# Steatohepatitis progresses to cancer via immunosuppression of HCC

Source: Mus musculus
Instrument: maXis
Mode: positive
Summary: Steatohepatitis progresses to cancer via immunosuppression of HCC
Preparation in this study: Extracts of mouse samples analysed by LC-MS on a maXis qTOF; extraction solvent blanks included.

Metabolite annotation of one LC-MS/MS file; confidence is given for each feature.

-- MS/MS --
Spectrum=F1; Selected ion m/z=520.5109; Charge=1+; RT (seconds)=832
252.2686 : 7 <C17H34N+>
264.2701 : 100
265.2728 : 21
282.2827 : 24
502.4964 : 6 <C34H64NO+ loss of H2O>
520.5084 : 62 <C34H66NO2+ (precursor)>
ID: Fragments are those of a ceramide. Mass fits Cer 18:1;O2/16:0, C34H67NO3, as [M+H-H2O]+.

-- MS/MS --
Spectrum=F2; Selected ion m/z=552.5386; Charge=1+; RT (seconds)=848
107.0828 : 6
131.0899 : 10
153.1214 : 6
161.1389 : 9
213.1189 : 7
253.1385 : 7
257.2595 : 6
264.2698 : 11
270.2902 : 14
278.2944 : 9
279.2797 : 8
282.2774 : 13 <C18H36NO+>
283.2810 : 6
300.2869 : 24
301.2895 : 18 <C22H37+>
366.3604 : 6
507.3633 : 6
514.4814 : 8
534.5231 : 8 <C35H68NO2+ loss of H2O>
538.5113 : 6
550.6305 : 17
552.5394 : 100 <C35H70NO3+ (precursor)>
ID: ceramide; Cer 18:1;O2/17:0; C35H69NO3; [M+H]+. Double-bond positions are not determined.

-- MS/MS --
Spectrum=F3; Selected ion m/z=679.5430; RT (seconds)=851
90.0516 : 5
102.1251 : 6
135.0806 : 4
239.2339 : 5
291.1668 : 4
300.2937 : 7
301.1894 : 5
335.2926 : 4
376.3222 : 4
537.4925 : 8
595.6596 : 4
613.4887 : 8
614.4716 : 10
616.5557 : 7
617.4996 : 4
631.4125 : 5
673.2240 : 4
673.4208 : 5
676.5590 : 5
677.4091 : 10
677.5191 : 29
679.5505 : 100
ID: Unassigned.

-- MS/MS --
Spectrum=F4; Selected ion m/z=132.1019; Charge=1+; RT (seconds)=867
86.0960 : 100 <C5H12N+ loss of CH2O2>
87.0986 : 16
123.9497 : 5
126.9712 : 5
132.1004 : 96 <C6H14NO2+ (precursor)>
ID: Ion C6H14NO2+, likely [M+H]+ of C6H13NO2; structure open. Likely class: Carboxylic acids and derivatives. Estimated probability 0.95.
Candidates for C6H13NO2 [M+H]+, with the chance of each: Leucine, CC(C)CC(N)C(=O)O (0.27); none of these (0.73)
